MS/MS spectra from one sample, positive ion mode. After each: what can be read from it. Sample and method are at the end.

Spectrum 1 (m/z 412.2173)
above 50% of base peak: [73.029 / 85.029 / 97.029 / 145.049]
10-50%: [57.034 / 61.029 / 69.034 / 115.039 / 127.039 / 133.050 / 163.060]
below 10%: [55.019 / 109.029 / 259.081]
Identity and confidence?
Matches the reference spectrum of 3-Hexenylvicianoside. Formula C17H30O10, ion [M+NH4]+, structure CCC=CCCOC1OC(COC2OCC(O)C(O)C2O)C(O)C(O)C1O. Stereochemistry is not determined. Energy setting: 27.5.
Peak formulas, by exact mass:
55.019: C3H3O+
57.034: C3H5O+
61.029: C2H5O2+
69.034: C4H5O+
73.029: C3H5O2+
85.029: C4H5O2+
97.029: C5H5O2+
109.029: C6H5O2+
115.039: C5H7O3+
127.039: C6H7O3+
133.050: C5H9O4+
145.049: C6H9O4+
163.060: C6H11O5+

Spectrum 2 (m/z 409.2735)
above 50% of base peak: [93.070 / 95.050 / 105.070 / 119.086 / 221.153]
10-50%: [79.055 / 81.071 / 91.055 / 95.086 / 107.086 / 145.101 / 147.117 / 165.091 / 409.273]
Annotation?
Ion formula C27H37O3+; adduct and structure open. Estimated probability 0.99. Energy setting: 27.5.
Peak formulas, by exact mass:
79.055: C6H7+
81.071: C6H9+
91.055: C7H7+
93.070: C7H9+
95.050: C6H7O+
95.086: C7H11+
105.070: C8H9+
107.086: C8H11+
119.086: C9H11+
145.101: C11H13+
147.117: C11H15+
165.091: C10H13O2+
221.153: C14H21O2+ (C13H16O lost)
409.273: C27H37O3+ (precursor)

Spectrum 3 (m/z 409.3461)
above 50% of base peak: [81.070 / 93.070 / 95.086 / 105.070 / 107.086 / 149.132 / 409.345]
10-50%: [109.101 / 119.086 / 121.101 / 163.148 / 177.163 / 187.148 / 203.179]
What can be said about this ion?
Ion formula C29H45O+; adduct and structure open. Estimated probability 0.99. Energy setting: 27.5.
Peak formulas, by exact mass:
81.070: C6H9+
93.070: C7H9+
95.086: C7H11+
105.070: C8H9+
107.086: C8H11+
109.101: C8H13+
119.086: C9H11+
121.101: C9H13+
149.132: C11H17+
163.148: C12H19+
177.163: C13H21+
187.148: C14H19+
203.179: C15H23+
409.345: C29H45O+ (precursor)

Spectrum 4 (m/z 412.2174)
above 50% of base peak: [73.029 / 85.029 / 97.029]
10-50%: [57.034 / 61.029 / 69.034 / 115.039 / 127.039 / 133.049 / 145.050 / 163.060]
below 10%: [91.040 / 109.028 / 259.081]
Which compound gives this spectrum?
Formula C17H30O10, ion [M+NH4]+. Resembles 3-Hexenylvicianoside (CCC=CCCOC1OC(COC2OCC(O)C(O)C2O)C(O)C(O)C1O) but not peak for peak; possibly an isomer. Energy setting: 27.5.
Peak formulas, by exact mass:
57.034: C3H5O+
61.029: C2H5O2+
69.034: C4H5O+
73.029: C3H5O2+
85.029: C4H5O2+
91.040: C3H7O3+
97.029: C5H5O2+
109.028: C6H5O2+
115.039: C5H7O3+
127.039: C6H7O3+
133.049: C5H9O4+
145.050: C6H9O4+
163.060: C6H11O5+

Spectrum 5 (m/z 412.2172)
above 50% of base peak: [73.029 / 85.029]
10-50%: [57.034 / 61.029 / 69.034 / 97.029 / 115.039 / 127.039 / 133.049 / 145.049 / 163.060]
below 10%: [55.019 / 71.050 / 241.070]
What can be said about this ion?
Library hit: 3-Hexenylvicianoside; C17H30O10; [M+NH4]+; CCC=CCCOC1OC(COC2OCC(O)C(O)C2O)C(O)C(O)C1O. Isomers are not excluded. Energy setting: 27.5.
Peak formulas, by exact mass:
55.019: C3H3O+
57.034: C3H5O+
61.029: C2H5O2+
69.034: C4H5O+
71.050: C4H7O+
73.029: C3H5O2+
85.029: C4H5O2+
97.029: C5H5O2+
115.039: C5H7O3+
127.039: C6H7O3+
133.049: C5H9O4+
145.049: C6H9O4+
163.060: C6H11O5+

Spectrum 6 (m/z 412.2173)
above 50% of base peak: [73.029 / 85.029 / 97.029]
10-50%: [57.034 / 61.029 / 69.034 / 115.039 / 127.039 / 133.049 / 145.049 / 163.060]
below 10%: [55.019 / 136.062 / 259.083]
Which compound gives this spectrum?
C17H30O10, [M+NH4]+: 3-Hexenylvicianoside or an isomer (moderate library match). OC1C(OCCC=CCC)OC(COC2OCC(O)C(O)C2O)C(O)C1O. Energy setting: 27.5.
Peak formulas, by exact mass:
55.019: C3H3O+
57.034: C3H5O+
61.029: C2H5O2+
69.034: C4H5O+
73.029: C3H5O2+
85.029: C4H5O2+
97.029: C5H5O2+
115.039: C5H7O3+
127.039: C6H7O3+
133.049: C5H9O4+
145.049: C6H9O4+
163.060: C6H11O5+

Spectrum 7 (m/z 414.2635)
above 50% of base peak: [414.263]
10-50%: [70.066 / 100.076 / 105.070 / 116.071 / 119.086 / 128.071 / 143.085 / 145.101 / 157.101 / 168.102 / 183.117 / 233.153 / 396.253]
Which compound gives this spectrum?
Ion formula C25H36NO4+; adduct and structure open. Estimated probability 0.99. Energy setting: 27.5.
Peak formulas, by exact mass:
70.066: C4H8N+
100.076: C5H10NO+
105.070: C8H9+
116.071: C5H10NO2+
119.086: C9H11+
128.071: C6H10NO2+
143.085: C11H11+
145.101: C11H13+
157.101: C12H13+
168.102: C9H14NO2+
183.117: C14H15+
233.153: C15H21O2+ (C10H15NO2 lost)
396.253: C25H34NO3+ (H2O lost)
414.263: C25H36NO4+ (precursor)

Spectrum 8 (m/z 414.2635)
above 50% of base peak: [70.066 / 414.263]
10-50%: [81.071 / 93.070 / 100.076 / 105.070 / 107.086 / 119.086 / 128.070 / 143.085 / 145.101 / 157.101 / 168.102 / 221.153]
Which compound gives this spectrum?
Ion formula C25H36NO4+; adduct and structure open. Estimated probability 0.98. Energy setting: 27.5.
Peak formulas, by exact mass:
70.066: C4H8N+
81.071: C6H9+
93.070: C7H9+
100.076: C5H10NO+
105.070: C8H9+
107.086: C8H11+
119.086: C9H11+
128.070: C6H10NO2+
143.085: C11H11+
145.101: C11H13+
157.101: C12H13+
168.102: C9H14NO2+
221.153: C14H21O2+ (C11H15NO2 lost)
414.263: C25H36NO4+ (precursor)

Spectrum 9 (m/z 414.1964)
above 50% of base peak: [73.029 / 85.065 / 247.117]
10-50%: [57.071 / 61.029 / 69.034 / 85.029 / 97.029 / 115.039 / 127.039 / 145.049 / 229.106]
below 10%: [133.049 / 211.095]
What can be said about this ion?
Ion C16H32NO11+, likely [M+NH4]+ of C16H28O11; structure open. Estimated probability 1.00. Energy setting: 27.5.
Peak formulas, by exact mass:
57.071: C4H9+
61.029: C2H5O2+
69.034: C4H5O+
73.029: C3H5O2+
85.029: C4H5O2+
85.065: C5H9O+
97.029: C5H5O2+
115.039: C5H7O3+
127.039: C6H7O3+
133.049: C5H9O4+
145.049: C6H9O4+
247.117: C11H19O6+ (C5H13NO5 lost)

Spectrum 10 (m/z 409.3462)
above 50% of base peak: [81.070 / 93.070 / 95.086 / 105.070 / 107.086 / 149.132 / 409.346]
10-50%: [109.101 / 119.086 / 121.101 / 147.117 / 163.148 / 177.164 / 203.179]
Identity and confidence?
Ion formula C29H45O+; adduct and structure open. Estimated probability 1.00. Energy setting: 27.5.
Peak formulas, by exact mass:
81.070: C6H9+
93.070: C7H9+
95.086: C7H11+
105.070: C8H9+
107.086: C8H11+
109.101: C8H13+
119.086: C9H11+
121.101: C9H13+
147.117: C11H15+
149.132: C11H17+
163.148: C12H19+
177.164: C13H21+
203.179: C15H23+
409.346: C29H45O+ (precursor)

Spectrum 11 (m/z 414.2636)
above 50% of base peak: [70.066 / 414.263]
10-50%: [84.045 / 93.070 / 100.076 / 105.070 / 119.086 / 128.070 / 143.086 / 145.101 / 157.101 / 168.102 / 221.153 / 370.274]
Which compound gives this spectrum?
Ion C25H36NO4+, likely [M+H]+ of C25H35NO4; structure open. Estimated probability 0.75. Energy setting: 27.5.
Peak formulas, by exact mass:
70.066: C4H8N+
84.045: C4H6NO+
93.070: C7H9+
100.076: C5H10NO+
105.070: C8H9+
119.086: C9H11+
128.070: C6H10NO2+
143.086: C11H11+
145.101: C11H13+
157.101: C12H13+
168.102: C9H14NO2+
221.153: C14H21O2+ (C11H15NO2 lost)
370.274: C24H36NO2+ (CO2 lost)
414.263: C25H36NO4+ (precursor)

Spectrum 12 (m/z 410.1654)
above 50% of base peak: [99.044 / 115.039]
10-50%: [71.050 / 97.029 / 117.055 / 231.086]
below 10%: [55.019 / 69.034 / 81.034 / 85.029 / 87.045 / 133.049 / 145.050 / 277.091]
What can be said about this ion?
Tentative composition C16H28NO11+. Estimated probability 0.89. Energy setting: 27.5.
Peak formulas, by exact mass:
55.019: C3H3O+
69.034: C4H5O+
71.050: C4H7O+
81.034: C5H5O+
85.029: C4H5O2+
87.045: C4H7O2+
97.029: C5H5O2+
99.044: C5H7O2+
115.039: C5H7O3+
117.055: C5H9O3+
133.049: C5H9O4+
145.050: C6H9O4+
231.086: C10H15O6+ (C6H13NO5 lost)

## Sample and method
Organism listed for the study: Clematis chinensis
Mass spectrometer: Q Exactive
Dataset: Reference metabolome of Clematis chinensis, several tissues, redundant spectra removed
